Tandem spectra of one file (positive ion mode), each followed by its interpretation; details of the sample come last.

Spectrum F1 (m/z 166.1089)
{"Mz": [124.0872, 125.0823, 149.0822, 166.1092], "relInt": [310, 999, 183, 326], "label": ["C6H10N3+ (loss of CH2N2)", "C5H9N4+ (loss of C2H3N)", "C7H9N4+ (loss of NH3)", "C7H12N5+ precursor"]}
Annotation: Composition C7H12N5+; not identified further. Elutes at 13.0 min.

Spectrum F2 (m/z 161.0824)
{"Mz": [79.0294, 93.0449, 95.0605, 96.0446, 107.0607, 108.0557, 111.0554, 119.0606, 120.0559, 121.0637, 134.0715, 138.0664, 161.0826], "relInt": [190, 214, 40, 41, 39, 21, 24, 41, 695, 999, 150, 137, 974], "label": ["C4H3N2+ (loss of C4H6N2)", "C5H5N2+ (loss of C3H4N2)", "", "", "", "", "", "C7H7N2+ (loss of CH2N2)", "C6H6N3+ (loss of C2H3N)", "C6H7N3+•", "C7H8N3+ (loss of HCN)", "", "C8H9N4+ precursor"]}
Annotation: Composition C8H9N4+; not identified further. Elutes at 13.0 min.

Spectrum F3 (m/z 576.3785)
{"Mz": [85.1014, 87.0443, 89.0599, 97.1014, 111.1171, 117.0911, 133.0861, 177.1125, 283.1755, 285.2798, 317.2851, 329.3065, 479.3951, 496.4206], "relInt": [164, 42, 999, 43, 38, 35, 497, 149, 183, 85, 36, 43, 659, 63], "label": ["C6H13+", "C4H7O2+", "C4H9O2+", "C7H13+", "", "", "C6H13O3+", "C8H17O4+", "C12H27O7+", "C18H37O2+", "", "C20H41O3+", "C26H55O7+ (loss of H3NO3S)", ""]}
Annotation: Likely formula C26H54O10S ([M+NH4]+, ion C26H58NO10S+). Elutes at 13.1 min.
Candidates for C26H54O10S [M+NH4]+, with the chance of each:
  30% CCCCCCCCCCCCCCOCCOCCOCCOCCOCCOCCOS(=O)(=O)O
  70% other

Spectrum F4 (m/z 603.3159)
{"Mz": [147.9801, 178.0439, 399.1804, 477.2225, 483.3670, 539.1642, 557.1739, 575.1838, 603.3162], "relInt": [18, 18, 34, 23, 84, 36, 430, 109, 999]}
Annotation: Unknown. Elutes at 13.1 min.

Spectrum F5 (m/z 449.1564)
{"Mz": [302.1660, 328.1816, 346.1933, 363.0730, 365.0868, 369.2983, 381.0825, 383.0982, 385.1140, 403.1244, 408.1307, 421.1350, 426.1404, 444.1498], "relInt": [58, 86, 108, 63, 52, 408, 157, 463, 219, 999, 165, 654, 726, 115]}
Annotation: Not annotated. Elutes at 13.1 min.

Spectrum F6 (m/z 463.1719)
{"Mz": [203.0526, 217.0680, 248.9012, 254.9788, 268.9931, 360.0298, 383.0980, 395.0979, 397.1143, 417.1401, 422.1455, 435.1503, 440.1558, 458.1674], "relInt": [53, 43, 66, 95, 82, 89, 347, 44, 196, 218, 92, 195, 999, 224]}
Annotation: Not annotated. Elutes at 13.1 min.

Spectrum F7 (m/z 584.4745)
{"Mz": [85.1017, 89.0599, 111.1167, 117.0916, 133.0860, 177.1121, 215.1431, 219.7840, 285.2785, 317.2988, 371.2261, 483.7180, 539.0239, 567.4473], "relInt": [159, 999, 49, 55, 585, 175, 40, 44, 45, 55, 48, 41, 42, 101], "label": ["C6H13+", "C4H9O2+", "C8H15+", "C6H13O2+", "C6H13O3+", "C8H17O4+", "C15H19O+", "", "C18H37O2+", "", "", "", "", "C30H63O9+ (loss of NH3)"]}
Annotation: Composition C30H66NO9+; not identified further. Elutes at 13.2 min.

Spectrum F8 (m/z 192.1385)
{"Mz": [100.0245, 100.0758, 109.0650, 119.0493, 128.0194, 192.1385], "relInt": [21, 58, 30, 999, 155, 866], "label": ["", "C5H10NO+ (loss of C7H8)", "", "C8H7O+ (loss of C4H11N)", "", "C12H18NO+ precursor"]}
Annotation: Composition C12H18NO+; not identified further. Elutes at 13.2 min.

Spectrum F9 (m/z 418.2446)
{"Mz": [83.0494, 101.0599, 111.0442, 129.0547, 147.0654, 183.1018, 201.1124, 220.9042, 248.9018, 255.1591, 266.9112, 311.1512, 329.1600, 401.2181], "relInt": [54, 180, 440, 538, 293, 251, 999, 24, 46, 43, 21, 23, 131, 286], "label": ["C5H7O+", "C5H9O2+", "C6H7O2+", "C6H9O3+", "C6H11O4+", "C10H15O3+", "C10H17O4+", "", "", "C14H23O4+", "", "", "", "C20H33O8+ (loss of NH3)"]}
Annotation: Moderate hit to (AA-BD)2 cylic, O=C1CCCCC(=O)OCCCCOC(=O)CCCCC(=O)OCCCCO1; C20H32O8 as [M+NH4]+. The formula is firmer than the structure. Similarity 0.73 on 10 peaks. Elutes at 13.3 min.

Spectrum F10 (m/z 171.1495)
{"Mz": [83.0858, 88.9527, 89.0711, 100.1122, 106.9632, 111.0442, 111.0806, 120.0325, 124.9737, 130.0171, 147.9454, 147.9899, 148.0277, 171.1495], "relInt": [113, 547, 739, 168, 145, 27, 24, 24, 75, 25, 38, 40, 36, 999], "label": ["C6H11+ (loss of C3H8N2O)", "", "C3H9N2O+ (loss of C6H10)", "C6H14N+ (loss of C3H5NO)", "", "", "", "", "", "", "", "", "", "C9H19N2O+ precursor"]}
Annotation: Likely formula C9H18N2O ([M+H]+, ion C9H19N2O+). Elutes at 13.3 min.

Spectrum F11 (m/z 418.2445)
{"Mz": [83.0493, 101.0598, 111.0441, 129.0547, 147.0654, 183.1019, 201.1123, 255.1603, 311.1500, 329.1588, 401.2179], "relInt": [37, 187, 429, 576, 310, 221, 999, 56, 38, 123, 339], "label": ["C5H7O+", "C5H9O2+", "C6H7O2+", "C6H9O3+", "C6H11O4+", "C10H15O3+", "C10H17O4+", "C14H23O4+", "", "", "C20H33O8+ (loss of NH3)"]}
Annotation: [M+NH4]+ of C20H32O8. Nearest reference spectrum (AA-BD)2 cylic, O=C1CCCCC(=O)OCCCCOC(=O)CCCCC(=O)OCCCCO1; the fit is partial, so an isomer is as likely. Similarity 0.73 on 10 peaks. Elutes at 13.4 min.

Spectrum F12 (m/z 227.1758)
{"Mz": [83.0855, 96.0807, 100.1122, 107.0857, 109.1013, 121.1014, 209.1650, 227.1758], "relInt": [51, 21, 999, 21, 25, 23, 342, 626], "label": ["C6H11+", "", "C6H14N+", "", "", "", "C12H21N2O+ (loss of H2O)", "C12H23N2O2+ precursor"]}
Annotation: Composition C12H23N2O2+; not identified further. Elutes at 13.4 min.

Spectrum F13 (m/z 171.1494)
{"Mz": [83.0858, 88.9527, 89.0711, 100.1121, 106.9633, 107.0854, 111.0442, 111.0804, 124.9738, 130.0171, 142.1467, 148.0279, 153.0915, 171.1494], "relInt": [125, 213, 642, 148, 55, 23, 32, 28, 32, 27, 27, 43, 21, 999], "label": ["C6H11+ (loss of C3H8N2O)", "", "C3H9N2O+ (loss of C6H10)", "C6H14N+ (loss of C3H5NO)", "", "", "", "C7H11O+ (loss of C2H8N2)", "", "", "", "", "", "C9H19N2O+ precursor"]}
Annotation: Likely formula C9H18N2O ([M+H]+, ion C9H19N2O+). Elutes at 13.4 min.

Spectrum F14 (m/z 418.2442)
{"Mz": [83.0497, 101.0599, 111.0442, 129.0548, 147.0654, 183.1017, 201.1123, 255.1598, 329.1608, 401.2170], "relInt": [22, 175, 416, 506, 253, 226, 999, 66, 105, 308], "label": ["C5H7O+", "C5H9O2+", "C6H7O2+", "C6H9O3+", "C6H11O4+", "C10H15O3+", "C10H17O4+", "C14H23O4+", "", "C20H33O8+ (loss of NH3)"]}
Annotation: C20H32O8, [M+NH4]+: (AA-BD)2 cylic or an isomer (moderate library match). O=C1CCCCC(=O)OCCCCOC(=O)CCCCC(=O)OCCCCO1. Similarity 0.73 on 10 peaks. Elutes at 13.5 min.

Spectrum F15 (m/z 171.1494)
{"Mz": [83.0858, 88.9528, 89.0711, 93.0701, 100.1122, 106.9633, 107.0856, 111.0442, 111.0805, 125.0600, 125.0962, 142.1466, 153.0912, 171.1494], "relInt": [158, 145, 726, 26, 151, 40, 25, 49, 50, 24, 27, 30, 24, 999], "label": ["C6H11+ (loss of C3H8N2O)", "", "C3H9N2O+ (loss of C6H10)", "", "C6H14N+ (loss of C3H5NO)", "", "", "", "C7H11O+ (loss of C2H8N2)", "", "", "", "", "C9H19N2O+ precursor"]}
Annotation: Likely formula C9H18N2O ([M+H]+, ion C9H19N2O+). Elutes at 13.5 min.

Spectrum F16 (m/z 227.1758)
{"Mz": [81.0700, 83.0858, 90.9768, 95.0856, 100.1122, 107.0855, 109.0650, 109.1015, 121.1011, 126.0553, 135.1171, 209.1175, 209.1656, 227.1759], "relInt": [23, 33, 35, 24, 999, 28, 25, 22, 35, 31, 26, 26, 334, 590], "label": ["", "", "", "", "C6H14N+", "", "", "", "", "", "", "", "C12H21N2O+ (loss of H2O)", "C12H23N2O2+ precursor"]}
Annotation: Composition C12H23N2O2+; not identified further. Elutes at 13.5 min.

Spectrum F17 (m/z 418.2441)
{"Mz": [83.0498, 101.0599, 111.0443, 129.0548, 147.0653, 183.1018, 201.1124, 255.1605, 311.1490, 329.1605, 401.2183], "relInt": [40, 210, 465, 559, 320, 230, 999, 56, 34, 108, 345], "label": ["C5H7O+", "C5H9O2+", "C6H7O2+", "C6H9O3+", "C6H11O4+", "C10H15O3+", "C10H17O4+", "", "", "", "C20H33O8+ (loss of NH3)"]}
Annotation: Level 3: C20H32O8 | [M+NH4]+ | (AA-BD)2 cylic or isomer | C1CCCOC(=O)CCCCC(=O)OCCCCOC(=O)CCCCC(=O)O1. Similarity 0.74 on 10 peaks. Elutes at 13.5 min.

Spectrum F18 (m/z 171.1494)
{"Mz": [83.0857, 88.9528, 89.0711, 93.0700, 100.1121, 106.9632, 107.0857, 111.0442, 111.0804, 125.0601, 125.0960, 142.1467, 153.0909, 171.1494], "relInt": [149, 88, 724, 29, 155, 22, 36, 48, 35, 33, 50, 27, 26, 999], "label": ["C6H11+ (loss of C3H8N2O)", "", "C3H9N2O+ (loss of C6H10)", "C7H9+ (loss of C2H10N2O)", "C6H14N+ (loss of C3H5NO)", "", "C8H11+ (loss of CH8N2O)", "", "C7H11O+ (loss of C2H8N2)", "", "C8H13O+ (loss of CH6N2)", "", "", "C9H19N2O+ precursor"]}
Annotation: Likely formula C9H18N2O ([M+H]+, ion C9H19N2O+). Elutes at 13.6 min.

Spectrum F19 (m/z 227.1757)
{"Mz": [83.0856, 90.9768, 95.0856, 100.1122, 107.0857, 121.1015, 123.0804, 126.0550, 149.0961, 167.0701, 191.1066, 209.1179, 209.1654, 227.1758], "relInt": [60, 29, 29, 999, 40, 46, 27, 29, 30, 31, 28, 32, 364, 603], "label": ["C6H11+", "", "", "C6H14N+", "", "C9H13+", "", "", "", "", "", "", "C12H21N2O+ (loss of H2O)", "C12H23N2O2+ precursor"]}
Annotation: Composition C12H23N2O2+; not identified further. Elutes at 13.6 min.

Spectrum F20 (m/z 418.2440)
{"Mz": [83.0492, 101.0598, 111.0442, 129.0547, 147.0653, 183.1017, 201.1122, 255.1601, 311.1500, 317.2256, 329.1595, 383.2087, 401.2176], "relInt": [43, 203, 444, 539, 290, 244, 999, 65, 26, 21, 134, 28, 302], "label": ["C5H7O+", "C5H9O2+", "C6H7O2+", "C6H9O3+", "C6H11O4+", "C10H15O3+", "C10H17O4+", "C14H23O4+", "", "", "", "", "C20H33O8+ (loss of NH3)"]}
Annotation: Formula C20H32O8, ion [M+NH4]+. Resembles (AA-BD)2 cylic (O=C1CCCCC(=O)OCCCCOC(=O)CCCCC(=O)OCCCCO1) but not peak for peak; possibly an isomer. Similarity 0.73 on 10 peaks. Elutes at 13.6 min.

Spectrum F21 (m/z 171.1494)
{"Mz": [83.0494, 83.0857, 88.9529, 89.0711, 93.0703, 97.0648, 100.1122, 107.0855, 111.0441, 111.0806, 125.0962, 153.0548, 153.0909, 171.1495], "relInt": [23, 145, 76, 699, 32, 30, 170, 39, 59, 47, 55, 26, 42, 999], "label": ["", "C6H11+ (loss of C3H8N2O)", "", "C3H9N2O+ (loss of C6H10)", "C7H9+ (loss of C2H10N2O)", "C6H9O+ (loss of C3H10N2)", "C6H14N+ (loss of C3H5NO)", "C8H11+ (loss of CH8N2O)", "", "C7H11O+ (loss of C2H8N2)", "C8H13O+ (loss of CH6N2)", "", "", "C9H19N2O+ precursor"]}
Annotation: Likely formula C9H18N2O ([M+H]+, ion C9H19N2O+). Elutes at 13.7 min.

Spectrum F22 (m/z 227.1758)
{"Mz": [81.0701, 83.0857, 90.9766, 95.0858, 100.1122, 107.0856, 109.1015, 121.1012, 135.1171, 149.0968, 167.0707, 191.1073, 209.1656, 227.1759], "relInt": [36, 50, 52, 31, 999, 34, 44, 41, 31, 31, 38, 33, 373, 662], "label": ["", "C6H11+", "", "", "C6H14N+", "", "C8H13+", "C9H13+", "", "", "", "", "C12H21N2O+ (loss of H2O)", "C12H23N2O2+ precursor"]}
Annotation: Composition C12H23N2O2+; not identified further. Elutes at 13.7 min.

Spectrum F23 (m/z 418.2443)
{"Mz": [83.0494, 101.0600, 111.0442, 129.0547, 147.0652, 183.1017, 201.1123, 255.1599, 329.1596, 401.2174], "relInt": [43, 225, 482, 511, 333, 288, 999, 65, 109, 375], "label": ["C5H7O+", "C5H9O2+", "C6H7O2+", "C6H9O3+", "C6H11O4+", "C10H15O3+", "C10H17O4+", "C14H23O4+", "", "C20H33O8+ (loss of NH3)"]}
Annotation: Tentative: (AA-BD)2 cylic (C20H32O8, [M+NH4]+), O=C1CCCCC(=O)OCCCCOC(=O)CCCCC(=O)OCCCCO1, or a close isomer. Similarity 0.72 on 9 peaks. Elutes at 13.7 min.

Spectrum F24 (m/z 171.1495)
{"Mz": [83.0858, 88.9528, 89.0711, 93.0703, 100.1122, 107.0855, 111.0443, 111.0806, 125.0600, 125.0964, 142.1467, 153.0552, 153.0917, 171.1494], "relInt": [151, 67, 700, 30, 200, 54, 56, 58, 41, 51, 30, 30, 35, 999], "label": ["C6H11+ (loss of C3H8N2O)", "", "C3H9N2O+ (loss of C6H10)", "C7H9+ (loss of C2H10N2O)", "C6H14N+ (loss of C3H5NO)", "C8H11+ (loss of CH8N2O)", "", "C7H11O+ (loss of C2H8N2)", "", "C8H13O+ (loss of CH6N2)", "", "", "", "C9H19N2O+ precursor"]}
Annotation: Likely formula C9H18N2O ([M+H]+, ion C9H19N2O+). Elutes at 13.8 min.

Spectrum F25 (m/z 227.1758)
{"Mz": [83.0857, 90.9768, 95.0857, 100.1122, 107.0857, 109.0650, 109.1016, 121.1013, 126.0551, 149.0958, 167.0708, 209.1176, 209.1655, 227.1760], "relInt": [48, 35, 27, 999, 41, 26, 29, 38, 26, 26, 36, 28, 319, 542], "label": ["C6H11+", "", "", "C6H14N+", "C8H11+", "", "", "", "", "", "", "", "C12H21N2O+ (loss of H2O)", "C12H23N2O2+ precursor"]}
Annotation: Composition C12H23N2O2+; not identified further. Elutes at 13.8 min.

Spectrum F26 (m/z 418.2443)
{"Mz": [83.0495, 101.0598, 111.0441, 129.0547, 147.0654, 183.1018, 201.1123, 255.1600, 311.1493, 317.2537, 329.1610, 383.2046, 401.2175], "relInt": [52, 194, 454, 526, 327, 314, 999, 62, 42, 22, 112, 28, 323], "label": ["C5H7O+", "C5H9O2+", "C6H7O2+", "C6H9O3+", "C6H11O4+", "C10H15O3+", "C10H17O4+", "C14H23O4+", "", "", "", "", "C20H33O8+ (loss of NH3)"]}
Annotation: [M+NH4]+ of C20H32O8. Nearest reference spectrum (AA-BD)2 cylic, O=C1CCCCC(=O)OCCCCOC(=O)CCCCC(=O)OCCCCO1; the fit is partial, so an isomer is as likely. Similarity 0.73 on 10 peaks. Elutes at 13.8 min.

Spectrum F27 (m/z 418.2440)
{"Mz": [83.0494, 101.0598, 111.0442, 129.0547, 147.0653, 183.1019, 201.1123, 255.1595, 329.1590, 401.2173], "relInt": [44, 181, 419, 495, 307, 287, 999, 58, 113, 246], "label": ["C5H7O+", "C5H9O2+", "C6H7O2+", "C6H9O3+", "C6H11O4+", "C10H15O3+", "C10H17O4+", "C14H23O4+", "", "C20H33O8+ (loss of NH3)"]}
Annotation: C20H32O8, [M+NH4]+: (AA-BD)2 cylic or an isomer (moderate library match). O=C1CCCCC(=O)OCCCCOC(=O)CCCCC(=O)OCCCCO1. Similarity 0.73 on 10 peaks. Elutes at 13.9 min.

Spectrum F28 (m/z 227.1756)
{"Mz": [83.0857, 90.9767, 93.0700, 95.0858, 100.1122, 107.0857, 121.1013, 123.0805, 126.0552, 149.0965, 167.1069, 209.1180, 209.1656, 227.1759], "relInt": [46, 35, 34, 47, 999, 45, 52, 34, 37, 34, 34, 37, 318, 586], "label": ["C6H11+", "", "", "C7H11+", "C6H14N+", "C8H11+", "C9H13+", "", "", "", "", "", "C12H21N2O+ (loss of H2O)", "C12H23N2O2+ precursor"]}
Annotation: Composition C12H23N2O2+; not identified further. Elutes at 13.9 min.

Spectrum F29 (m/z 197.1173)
{"Mz": [93.0701, 95.0856, 105.0700, 107.0856, 109.0649, 133.1013, 135.1169, 137.0595, 137.0962, 151.0757, 151.1118, 161.0963, 179.1067, 197.1167], "relInt": [126, 124, 119, 352, 122, 346, 447, 115, 156, 108, 110, 309, 999, 909], "label": ["C7H9+", "C7H11+", "C8H9+ (loss of C3H8O3)", "C8H11+ (loss of C3H6O3)", "C7H9O+ (loss of C4H8O2)", "C10H13+ (loss of CH2O2 + H2O)", "C10H15+ (loss of CH2O3)", "C8H9O2+ (loss of C3H8O)", "C9H13O+ (loss of C2H4O2)", "C9H11O2+ (loss of C2H6O)", "C10H15O+ (loss of CH2O2)", "C11H13O+ (loss of 2 H2O)", "C11H15O2+ (loss of H2O)", "C11H17O3+ precursor"]}
Annotation: [M+H]+, C11H16O3, CC1(C)CC(O)CC2(C)OC(=O)C=C12, Loliolide [level 2]. Elutes at 13.9 min.

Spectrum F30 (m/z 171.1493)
{"Mz": [83.0493, 83.0857, 88.9529, 89.0711, 93.0700, 97.0648, 100.1122, 107.0855, 111.0444, 111.0805, 125.0596, 125.0961, 153.0913, 171.1494], "relInt": [28, 165, 37, 679, 33, 38, 221, 65, 74, 52, 41, 60, 44, 999], "label": ["C5H7O+ (loss of C4H12N2)", "C6H11+ (loss of C3H8N2O)", "", "C3H9N2O+ (loss of C6H10)", "C7H9+ (loss of C2H10N2O)", "C6H9O+ (loss of C3H10N2)", "C6H14N+ (loss of C3H5NO)", "C8H11+ (loss of CH8N2O)", "", "C7H11O+ (loss of C2H8N2)", "", "C8H13O+ (loss of CH6N2)", "", "C9H19N2O+ precursor"]}
Annotation: Likely formula C9H18N2O ([M+H]+, ion C9H19N2O+). Elutes at 13.9 min.

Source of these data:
Source given for the study: environmental samples
Mass spectrometer: Q Exactive
Study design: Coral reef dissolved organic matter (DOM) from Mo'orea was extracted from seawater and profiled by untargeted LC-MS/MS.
Material: seawater DOM (PPL extract)
Setting: coral reef, Mo'orea
Method: Q Exactive LC-MS/MS, PPL extract
Study: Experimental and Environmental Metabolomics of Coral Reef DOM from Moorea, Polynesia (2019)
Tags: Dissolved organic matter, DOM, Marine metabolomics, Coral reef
